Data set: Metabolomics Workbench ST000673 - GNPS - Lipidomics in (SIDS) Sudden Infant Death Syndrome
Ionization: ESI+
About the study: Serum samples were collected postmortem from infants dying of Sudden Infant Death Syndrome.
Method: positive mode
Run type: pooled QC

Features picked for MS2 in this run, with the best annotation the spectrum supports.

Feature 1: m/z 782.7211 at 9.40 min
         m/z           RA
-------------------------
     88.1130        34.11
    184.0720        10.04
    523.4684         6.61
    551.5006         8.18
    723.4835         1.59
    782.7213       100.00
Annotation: The ion is C48H96NO6+. (p = 0.96).
Peak assignments: m/z 782.7213 C48H96NO6+ (precursor); m/z 551.5006 C35H67O4+; m/z 184.0720 C9H12O4+•

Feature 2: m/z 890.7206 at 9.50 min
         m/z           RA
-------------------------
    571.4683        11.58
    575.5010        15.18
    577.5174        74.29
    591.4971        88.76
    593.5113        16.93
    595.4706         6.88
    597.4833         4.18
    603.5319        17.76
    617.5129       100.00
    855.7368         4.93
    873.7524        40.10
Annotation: Ion formula probably C57H96NO6+.
Peak assignments: m/z 617.5129 C39H69O5+; m/z 603.5319 C39H71O4+; m/z 595.4706 C39H63O4+; m/z 593.5113 C37H69O5+; m/z 591.4971 C37H67O5+; m/z 577.5174 C37H69O4+; m/z 575.5010 C37H67O4+

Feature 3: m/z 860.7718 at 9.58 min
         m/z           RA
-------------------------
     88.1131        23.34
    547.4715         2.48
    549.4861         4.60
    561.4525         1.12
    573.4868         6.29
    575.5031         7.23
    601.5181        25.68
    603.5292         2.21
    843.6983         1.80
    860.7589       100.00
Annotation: The ion is C54H102NO6+. (p = 0.91).
Peak assignments: m/z 601.5181 C39H69O4+; m/z 575.5031 C37H67O4+; m/z 573.4868 C37H65O4+; m/z 561.4525 C35H61O5+; m/z 549.4861 C35H65O4+; m/z 547.4715 C35H63O4+

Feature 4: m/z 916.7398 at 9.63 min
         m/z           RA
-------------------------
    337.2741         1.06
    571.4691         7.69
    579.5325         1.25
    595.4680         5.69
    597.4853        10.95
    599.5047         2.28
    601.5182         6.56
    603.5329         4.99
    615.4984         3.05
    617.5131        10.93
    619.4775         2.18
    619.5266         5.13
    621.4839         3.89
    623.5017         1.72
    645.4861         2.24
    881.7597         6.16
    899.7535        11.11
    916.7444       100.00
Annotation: Level 3: TG 56:10 | C59H94O6 | [M+NH4]+.
Peak assignments: m/z 916.7444 C59H98NO6+ (precursor); m/z 645.4861 C43H65O4+; m/z 623.5017 C41H67O4+; m/z 619.5266 C39H71O5+; m/z 619.4775 C37H65NO6+•; m/z 617.5131 C39H69O5+; m/z 615.4984 C39H67O5+; m/z 603.5329 C39H71O4+; m/z 601.5182 C39H69O4+; m/z 599.5047 C39H67O4+; m/z 597.4853 C39H65O4+; m/z 579.5325 C37H71O4+; m/z 571.4691 C37H63O4+; m/z 337.2741 C21H37O3+

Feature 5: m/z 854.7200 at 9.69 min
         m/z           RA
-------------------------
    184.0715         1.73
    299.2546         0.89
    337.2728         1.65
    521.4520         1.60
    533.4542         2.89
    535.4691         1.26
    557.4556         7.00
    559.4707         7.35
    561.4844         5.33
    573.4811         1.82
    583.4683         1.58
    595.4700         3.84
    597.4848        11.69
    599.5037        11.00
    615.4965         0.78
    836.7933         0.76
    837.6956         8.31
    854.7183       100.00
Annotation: Level 3: TG 51:6 | C54H92O6 | [M+NH4]+.
Peak assignments: m/z 854.7183 C54H96NO6+ (precursor); m/z 837.6956 C54H93O6+ loss of NH3; m/z 615.4965 C39H67O5+; m/z 599.5037 C39H67O4+; m/z 597.4848 C39H65O4+; m/z 595.4700 C39H63O4+; m/z 559.4707 C36H63O4+; m/z 557.4556 C36H61O4+; m/z 535.4691 C34H63O4+; m/z 533.4542 C34H61O4+; m/z 337.2728 C21H37O3+

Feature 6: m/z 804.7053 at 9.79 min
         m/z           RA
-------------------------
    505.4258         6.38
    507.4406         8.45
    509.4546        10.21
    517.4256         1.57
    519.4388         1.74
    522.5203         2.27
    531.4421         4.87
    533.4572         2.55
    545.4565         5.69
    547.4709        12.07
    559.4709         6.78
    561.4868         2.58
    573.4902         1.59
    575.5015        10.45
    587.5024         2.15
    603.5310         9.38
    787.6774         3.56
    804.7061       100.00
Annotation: [M+NH4]+ of TG 47:3, C50H90O6 (rule-based lipid annotation).
Peak assignments: m/z 804.7061 C50H94NO6+ (precursor); m/z 787.6774 C50H91O6+ loss of NH3; m/z 587.5024 C38H67O4+; m/z 575.5015 C37H67O4+; m/z 573.4902 C37H65O4+; m/z 561.4868 C36H65O4+; m/z 559.4709 C36H63O4+; m/z 547.4709 C35H63O4+; m/z 545.4565 C35H61O4+; m/z 533.4572 C34H61O4+; m/z 531.4421 C34H59O4+; m/z 519.4388 C33H59O4+; m/z 517.4256 C33H57O4+; m/z 509.4546 C32H61O4+; m/z 507.4406 C32H59O4+; m/z 505.4258 C32H57O4+

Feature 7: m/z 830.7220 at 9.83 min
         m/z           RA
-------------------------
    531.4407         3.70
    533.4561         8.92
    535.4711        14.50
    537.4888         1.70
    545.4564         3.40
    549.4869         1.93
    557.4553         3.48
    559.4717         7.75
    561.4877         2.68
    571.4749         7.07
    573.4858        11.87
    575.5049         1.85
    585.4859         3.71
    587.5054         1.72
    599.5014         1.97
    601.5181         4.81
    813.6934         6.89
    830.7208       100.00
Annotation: [M+NH4]+ of TG 49:4, C52H92O6 (rule-based lipid annotation). Only the total of carbons and double bonds is known.
Peak assignments: m/z 830.7208 C52H96NO6+ (precursor); m/z 813.6934 C52H93O6+ loss of NH3; m/z 601.5181 C39H69O4+; m/z 599.5014 C39H67O4+; m/z 587.5054 C38H67O4+; m/z 585.4859 C38H65O4+; m/z 575.5049 C37H67O4+; m/z 573.4858 C37H65O4+; m/z 571.4749 C37H63O4+; m/z 561.4877 C36H65O4+; m/z 559.4717 C36H63O4+; m/z 557.4553 C36H61O4+; m/z 549.4869 C35H65O4+; m/z 545.4564 C35H61O4+; m/z 537.4888 C34H65O4+; m/z 535.4711 C34H63O4+; m/z 533.4561 C34H61O4+; m/z 531.4407 C34H59O4+

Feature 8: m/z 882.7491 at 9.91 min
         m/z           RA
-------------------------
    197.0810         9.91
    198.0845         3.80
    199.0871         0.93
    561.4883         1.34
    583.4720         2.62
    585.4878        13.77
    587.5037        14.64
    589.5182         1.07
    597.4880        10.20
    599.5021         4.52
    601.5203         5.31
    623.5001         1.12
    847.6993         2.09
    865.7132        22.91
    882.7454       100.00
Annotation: The ion is best explained as C56H100NO6+.
Peak assignments: m/z 882.7454 C56H100NO6+ (precursor); m/z 623.5001 C41H67O4+; m/z 601.5203 C39H69O4+; m/z 599.5021 C39H67O4+; m/z 597.4880 C39H65O4+; m/z 589.5182 C38H69O4+; m/z 587.5037 C38H67O4+; m/z 585.4878 C38H65O4+; m/z 583.4720 C38H63O4+; m/z 561.4883 C36H65O4+; m/z 197.0810 C10H13O4+

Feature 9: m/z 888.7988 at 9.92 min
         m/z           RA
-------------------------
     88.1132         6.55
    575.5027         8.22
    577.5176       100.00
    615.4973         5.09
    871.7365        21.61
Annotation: Likely formula C56H102O6 ([M+NH4]+, ion C56H106NO6+). (p = 0.91).
Peak assignments: m/z 577.5176 C37H69O4+; m/z 575.5027 C37H67O4+

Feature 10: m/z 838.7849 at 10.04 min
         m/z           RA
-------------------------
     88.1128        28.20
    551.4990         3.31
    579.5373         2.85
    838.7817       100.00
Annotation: The ion is C52H104NO6+. Likely class: Glycerolipids. (p = 1.00).
Peak assignments: m/z 838.7817 C52H104NO6+ (precursor); m/z 579.5373 C37H71O4+

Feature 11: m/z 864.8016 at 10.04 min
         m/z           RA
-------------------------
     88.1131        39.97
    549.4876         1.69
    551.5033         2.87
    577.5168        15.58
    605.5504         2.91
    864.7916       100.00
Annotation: The ion is C54H106NO6+. Likely class: Glycerolipids. (p = 0.98).
Peak assignments: m/z 864.7916 C54H106NO6+ (precursor); m/z 605.5504 C39H73O4+; m/z 577.5168 C37H69O4+; m/z 551.5033 C35H67O4+; m/z 549.4876 C35H65O4+

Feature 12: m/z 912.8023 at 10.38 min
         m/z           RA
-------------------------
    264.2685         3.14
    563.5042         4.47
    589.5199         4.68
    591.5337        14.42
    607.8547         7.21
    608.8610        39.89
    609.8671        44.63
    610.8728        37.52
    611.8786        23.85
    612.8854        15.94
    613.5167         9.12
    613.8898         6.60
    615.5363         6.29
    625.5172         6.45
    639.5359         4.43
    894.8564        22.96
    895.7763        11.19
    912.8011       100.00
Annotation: [M+NH4]+ of TG 55:5, C58H102O6 (rule-based lipid annotation). Only the total of carbons and double bonds is known.
Peak assignments: m/z 912.8011 C58H106NO6+ (precursor); m/z 895.7763 C58H103O6+ loss of NH3; m/z 639.5359 C42H71O4+; m/z 625.5172 C41H69O4+; m/z 615.5363 C40H71O4+; m/z 613.5167 C40H69O4+; m/z 591.5337 C38H71O4+; m/z 589.5199 C38H69O4+; m/z 563.5042 C36H67O4+; m/z 264.2685 C18H34N+
